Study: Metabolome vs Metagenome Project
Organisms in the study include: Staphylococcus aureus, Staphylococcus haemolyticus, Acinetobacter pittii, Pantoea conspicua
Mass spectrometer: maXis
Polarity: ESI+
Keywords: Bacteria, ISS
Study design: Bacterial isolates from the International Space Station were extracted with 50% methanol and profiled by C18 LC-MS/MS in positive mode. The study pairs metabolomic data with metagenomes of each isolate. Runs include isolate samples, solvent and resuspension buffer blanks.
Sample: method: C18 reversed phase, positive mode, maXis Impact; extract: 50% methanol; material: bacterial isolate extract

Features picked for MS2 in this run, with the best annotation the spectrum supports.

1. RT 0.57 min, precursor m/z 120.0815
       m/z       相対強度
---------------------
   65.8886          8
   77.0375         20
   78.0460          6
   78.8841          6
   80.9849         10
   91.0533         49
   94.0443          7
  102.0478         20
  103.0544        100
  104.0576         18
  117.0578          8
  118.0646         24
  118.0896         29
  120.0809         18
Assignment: Ion formula C8H10N+; adduct and structure open.
Fragment ions: 77.0375 = C6H5+ (C2H5N lost); 91.0533 = C7H7+ (CH3N lost); 103.0544 = C8H7+ (NH3 lost); 120.0809 = precursor

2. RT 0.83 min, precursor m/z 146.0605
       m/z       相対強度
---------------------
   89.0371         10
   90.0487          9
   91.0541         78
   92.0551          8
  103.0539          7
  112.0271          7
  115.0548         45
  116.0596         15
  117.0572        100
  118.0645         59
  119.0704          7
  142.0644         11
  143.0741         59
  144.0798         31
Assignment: Ion formula C9H8NO+; adduct and structure open.
Fragment ions: 91.0541 = C7H7+ (C2HNO lost); 103.0539 = C8H7+ (HNCO lost); 117.0572 = C8H7N+•; 118.0645 = C8H8N+ (CO lost)

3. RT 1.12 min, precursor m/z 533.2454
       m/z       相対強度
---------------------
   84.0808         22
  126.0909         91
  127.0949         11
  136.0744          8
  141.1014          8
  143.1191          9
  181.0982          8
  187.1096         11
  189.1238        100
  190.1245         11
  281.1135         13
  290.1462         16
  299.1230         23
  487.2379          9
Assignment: Ion C22H37N4O11+, likely [M+H]+ of C22H36N4O11; structure open.
Fragment ions: 84.0808 = C5H10N+; 126.0909 = C7H12NO+; 141.1014 = C7H13N2O+; 187.1096 = C11H13N3+•; 189.1238 = C8H17N2O3+; 281.1135 = C13H17N2O5+; 299.1230 = C13H19N2O6+; 487.2379 = C21H35N4O9+ (CH2O2 lost)
Possible structures for C22H36N4O11 [M+H]+ (probability): 0.18 CC(=O)NCCCCC(NC(=O)CC(O)(CC(=O)NC(CCCCNC(C)=O)C(=O)O)C(=O)O)C(=O)O (in silico); 0.82 other

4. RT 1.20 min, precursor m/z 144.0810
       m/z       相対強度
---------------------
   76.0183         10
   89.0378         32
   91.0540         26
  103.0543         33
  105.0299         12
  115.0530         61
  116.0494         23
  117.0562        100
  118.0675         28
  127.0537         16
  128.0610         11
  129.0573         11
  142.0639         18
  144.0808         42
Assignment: Ion formula C10H10N+; adduct and structure open.
Fragment ions: 89.0378 = C7H5+ (C3H5N lost); 91.0540 = C7H7+ (C3H3N lost); 103.0543 = C8H7+ (C2H3N lost); 116.0494 = C8H6N+ (C2H4 lost); 117.0562 = C8H7N+•; 127.0537 = C10H7+ (NH3 lost); 128.0610 = C10H8+•; 129.0573 = C9H7N+•; 144.0808 = precursor

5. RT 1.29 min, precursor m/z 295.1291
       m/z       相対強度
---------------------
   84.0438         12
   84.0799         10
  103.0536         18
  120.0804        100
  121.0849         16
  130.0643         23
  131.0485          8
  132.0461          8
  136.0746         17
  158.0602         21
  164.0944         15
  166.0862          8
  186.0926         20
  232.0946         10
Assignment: Ion C14H19N2O5+, likely [M+H]+ of C14H18N2O5; structure open.
Fragment ions: 84.0438 = C4H6NO+; 84.0799 = C5H10N+; 103.0536 = C8H7+; 120.0804 = C8H10N+; 130.0643 = C9H8N+; 131.0485 = C9H7O+; 136.0746 = C8H10NO+; 158.0602 = C10H8NO+; 164.0944 = C9H12N2O+•; 166.0862 = C9H12NO2+
Possible structures for C14H18N2O5 [M+H]+ (probability): 0.34 Glutamylphenylalanine, NC(CCC(=O)NC(Cc1ccccc1)C(=O)O)C(=O)O; 0.04 Gaburedin A, O=C(O)CCCNC(=O)NC(Cc1ccccc1)C(=O)O; 0.62 other

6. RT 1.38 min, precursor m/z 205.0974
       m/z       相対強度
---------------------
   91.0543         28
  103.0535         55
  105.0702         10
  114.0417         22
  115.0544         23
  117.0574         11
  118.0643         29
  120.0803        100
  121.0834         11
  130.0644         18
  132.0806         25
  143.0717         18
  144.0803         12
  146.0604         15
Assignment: Ion formula C11H13N2O2+; adduct and structure open.
Fragment ions: 91.0543 = C7H7+; 103.0535 = C8H7+; 105.0702 = C8H9+; 115.0544 = C9H7+ (C2H6N2O2 lost); 117.0574 = C8H7N+•; 118.0643 = C8H8N+ (C3H5NO2 lost); 120.0803 = C8H10N+ (C3H3NO2 lost); 130.0644 = C9H8N+ (C2H5NO2 lost); 132.0806 = C9H10N+ (C2H3NO2 lost); 144.0803 = C10H10N+ (CH3NO2 lost); 146.0604 = C9H8NO+ (C2H5NO lost)

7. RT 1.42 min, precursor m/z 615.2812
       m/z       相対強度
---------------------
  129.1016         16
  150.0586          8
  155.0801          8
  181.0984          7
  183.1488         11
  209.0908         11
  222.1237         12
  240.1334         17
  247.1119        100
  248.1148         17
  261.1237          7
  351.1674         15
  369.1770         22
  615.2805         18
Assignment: Ion C26H43N6O9S+, likely [M+H]+ of C26H42N6O9S; structure open. Likely class: Polypeptides.
Fragment ions: 129.1016 = C6H13N2O+; 150.0586 = C5H12NO2S+; 183.1488 = C10H19N2O+; 222.1237 = C11H16N3O2+; 240.1334 = C11H18N3O3+; 261.1237 = C14H17N2O3+; 369.1770 = C16H25N4O6+; 615.2805 = precursor
Possible structures for C26H42N6O9S [M+H]+ (probability): 0.21 CSCCC(NC(=O)C1CCCN1C(=O)C(CCC(=O)O)NC(=O)C(CCCCN)NC(=O)C1CCC(=O)N1)C(=O)O (in silico); 0.79 other

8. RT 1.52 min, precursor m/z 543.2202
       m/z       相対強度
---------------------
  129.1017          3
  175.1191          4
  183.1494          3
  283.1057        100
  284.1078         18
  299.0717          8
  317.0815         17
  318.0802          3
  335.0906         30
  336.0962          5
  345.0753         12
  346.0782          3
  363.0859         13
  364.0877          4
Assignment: Ion formula C28H32N4NaO6+; adduct and structure open. Likely class: Carboxylic acids and derivatives.
Fragment ions: 175.1191 = C6H15N4O2+; 299.0717 = C20H11O3+; 317.0815 = C20H13O4+; 345.0753 = C21H13O5+; 363.0859 = C21H15O6+

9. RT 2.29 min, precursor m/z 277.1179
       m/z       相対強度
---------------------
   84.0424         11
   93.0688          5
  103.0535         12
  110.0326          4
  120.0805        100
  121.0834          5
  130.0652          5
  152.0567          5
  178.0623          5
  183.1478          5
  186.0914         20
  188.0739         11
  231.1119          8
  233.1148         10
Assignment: Ion C14H17N2O4+, likely [M+H]+ of C14H16N2O4; structure open. Likely class: Carboxylic acids and derivatives.
Fragment ions: 93.0688 = C7H9+; 103.0535 = C8H7+; 120.0805 = C8H10N+; 130.0652 = C9H8N+; 186.0914 = C12H12NO+ (C2H5NO3 lost); 231.1119 = C13H15N2O2+ (CH2O2 lost)
Possible structures for C14H18N2O5 [M+H-H2O]+ (probability): 0.10 Glutamylphenylalanine, NC(CCC(=O)NC(Cc1ccccc1)C(=O)O)C(=O)O; 0.90 other

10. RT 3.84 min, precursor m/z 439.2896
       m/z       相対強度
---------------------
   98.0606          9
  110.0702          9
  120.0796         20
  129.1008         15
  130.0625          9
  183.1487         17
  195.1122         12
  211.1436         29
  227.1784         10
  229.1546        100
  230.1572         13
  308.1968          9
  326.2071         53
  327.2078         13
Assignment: Ion C22H39N4O5+, likely [M+H]+ of C22H38N4O5; structure open.
Fragment ions: 98.0606 = C5H8NO+; 110.0702 = C5H8N3+; 183.1487 = C10H19N2O+; 195.1122 = C10H15N2O2+; 211.1436 = C11H19N2O2+; 227.1784 = C17H23+; 229.1546 = C11H21N2O3+; 308.1968 = C16H26N3O3+; 326.2071 = C16H28N3O4+

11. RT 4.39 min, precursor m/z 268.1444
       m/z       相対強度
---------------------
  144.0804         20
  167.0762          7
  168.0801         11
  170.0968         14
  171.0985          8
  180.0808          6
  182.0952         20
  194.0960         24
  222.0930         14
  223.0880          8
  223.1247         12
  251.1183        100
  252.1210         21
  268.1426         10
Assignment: Ion C16H18N3O+, likely [M+H]+ of C16H17N3O; structure open.
Fragment ions: 144.0804 = C10H10N+; 168.0801 = C12H10N+; 170.0968 = C12H12N+ (C4H6N2O lost); 180.0808 = C13H10N+ (C3H8N2O lost); 182.0952 = C13H12N+ (C3H6N2O lost); 194.0960 = C14H12N+ (C2H6N2O lost); 251.1183 = C16H15N2O+ (NH3 lost); 268.1426 = precursor
Possible structures for C16H17N3O [M+H]+ (probability): 0.15 NC(=O)C1=CN2CCc3c([nH]c4ccccc34)C2CC1 (in silico); 0.85 other

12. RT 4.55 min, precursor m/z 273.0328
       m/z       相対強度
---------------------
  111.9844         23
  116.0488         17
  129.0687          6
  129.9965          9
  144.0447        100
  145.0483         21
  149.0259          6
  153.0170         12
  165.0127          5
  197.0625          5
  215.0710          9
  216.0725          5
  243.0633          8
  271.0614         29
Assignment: Ion C13H9N2O3S+, likely [M+H]+ of C13H8N2O3S; structure open.
Fragment ions: 111.9844 = C4H2NOS+; 116.0488 = C8H6N+; 129.0687 = C10H9+; 129.9965 = C4H4NO2S+; 144.0447 = C9H6NO+
Possible structures for C13H8N2O3S [M+H]+ (probability): 0.44 Indolokine A5, O=C(O)c1csc(C(=O)c2c[nH]c3ccccc23)n1; 0.17 1H-indole-3-carbonyl 1,3-thiazole-4-carboxylate, O=C(OC(=O)c1c[nH]c2ccccc12)c1cscn1; 0.39 other

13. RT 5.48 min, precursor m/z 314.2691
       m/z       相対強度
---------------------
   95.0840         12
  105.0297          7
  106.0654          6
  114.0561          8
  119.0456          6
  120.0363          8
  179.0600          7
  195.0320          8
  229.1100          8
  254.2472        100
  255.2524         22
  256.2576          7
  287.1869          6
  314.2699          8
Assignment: Ion formula C18H36NO3+; adduct and structure open.
Fragment ions: 106.0654 = C7H8N+; 254.2472 = C16H32NO+ (C2H4O2 lost); 314.2699 = precursor

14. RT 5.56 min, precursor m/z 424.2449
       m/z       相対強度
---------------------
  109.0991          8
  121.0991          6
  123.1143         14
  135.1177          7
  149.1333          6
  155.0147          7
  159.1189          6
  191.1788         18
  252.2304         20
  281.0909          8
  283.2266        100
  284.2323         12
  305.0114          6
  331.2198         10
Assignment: [M+H]+ of LPE 14:1, C19H38NO7P (rule-based lipid annotation). Double-bond position and branching are not determined.
Fragment ions: 191.1788 = C14H23+; 252.2304 = C16H30NO+; 283.2266 = C17H31O3+

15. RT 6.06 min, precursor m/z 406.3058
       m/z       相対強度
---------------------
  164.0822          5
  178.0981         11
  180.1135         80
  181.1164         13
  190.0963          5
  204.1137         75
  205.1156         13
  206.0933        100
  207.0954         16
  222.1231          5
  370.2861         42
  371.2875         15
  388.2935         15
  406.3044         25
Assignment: C23H40N3O3+ fits the precursor and fragments; [M+H]+ of C23H39N3O3. Structure not assigned.
Fragment ions: 164.0822 = C8H10N3O+; 178.0981 = C9H12N3O+; 180.1135 = C9H14N3O+; 190.0963 = C10H12N3O+; 204.1137 = C11H14N3O+; 222.1231 = C11H16N3O2+; 370.2861 = C23H36N3O+ (2 H2O lost); 388.2935 = C23H38N3O2+ (H2O lost); 406.3044 = precursor

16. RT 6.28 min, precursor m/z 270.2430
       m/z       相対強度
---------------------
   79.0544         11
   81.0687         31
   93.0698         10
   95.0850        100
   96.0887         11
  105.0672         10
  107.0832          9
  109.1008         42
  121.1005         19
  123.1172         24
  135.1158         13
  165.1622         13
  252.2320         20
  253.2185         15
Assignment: Ion formula C16H32NO2+; adduct and structure open.
Fragment ions: 79.0544 = C6H7+; 93.0698 = C7H9+; 95.0850 = C7H11+; 109.1008 = C8H13+; 121.1005 = C9H13+; 123.1172 = C9H15+; 135.1158 = C10H15+; 252.2320 = C16H30NO+ (H2O lost)

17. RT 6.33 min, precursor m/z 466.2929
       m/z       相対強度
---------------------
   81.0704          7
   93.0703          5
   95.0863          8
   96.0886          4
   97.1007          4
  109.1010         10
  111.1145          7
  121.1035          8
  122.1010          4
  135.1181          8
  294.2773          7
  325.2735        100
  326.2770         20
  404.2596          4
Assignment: [M+H]+ of LPE 17:1, C22H44NO7P (rule-based lipid annotation). Double-bond position and branching are not determined.
Fragment ions: 81.0704 = C6H9+; 93.0703 = C7H9+; 95.0863 = C7H11+; 109.1010 = C8H13+; 294.2773 = C19H36NO+; 325.2735 = C20H37O3+

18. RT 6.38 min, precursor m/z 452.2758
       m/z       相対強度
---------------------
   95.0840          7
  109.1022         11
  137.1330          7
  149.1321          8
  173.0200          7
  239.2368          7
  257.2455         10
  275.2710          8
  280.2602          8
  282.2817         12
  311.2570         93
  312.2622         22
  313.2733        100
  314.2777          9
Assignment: Fragments are those of a lysophosphatidylethanolamine. Mass fits LPE 16:1, C21H42NO7P, as [M+H]+. Double-bond position and branching are not determined.
Fragment ions: 137.1330 = C10H17+; 149.1321 = C11H17+; 173.0200 = C3H10O6P+; 239.2368 = C16H31O+; 311.2570 = C19H35O3+; 313.2733 = C19H37O3+

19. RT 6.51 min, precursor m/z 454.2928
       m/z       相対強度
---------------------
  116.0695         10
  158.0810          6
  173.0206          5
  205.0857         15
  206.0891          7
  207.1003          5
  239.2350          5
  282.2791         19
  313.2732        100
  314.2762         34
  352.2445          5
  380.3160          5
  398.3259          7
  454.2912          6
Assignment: Lipid: LPE 16:0 (C21H44NO7P, [M+H]+).
Fragment ions: 116.0695 = C5H10NO2+; 158.0810 = C7H12NO3+; 173.0206 = C3H10O6P+; 205.0857 = C12H13O3+; 207.1003 = C12H15O3+; 282.2791 = C18H36NO+; 313.2732 = C19H37O3+; 454.2912 = precursor

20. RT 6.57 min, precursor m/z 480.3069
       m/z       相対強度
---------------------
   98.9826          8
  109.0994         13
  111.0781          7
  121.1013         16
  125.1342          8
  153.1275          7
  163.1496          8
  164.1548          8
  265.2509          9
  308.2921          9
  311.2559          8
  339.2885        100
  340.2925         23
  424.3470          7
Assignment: Fragments are those of a lysophosphatidylethanolamine. Mass fits LPE 18:1, C23H46NO7P, as [M+H]+.
Fragment ions: 121.1013 = C9H13+; 153.1275 = C10H17O+; 265.2509 = C18H33O+; 311.2559 = C19H35O3+; 339.2885 = C21H39O3+
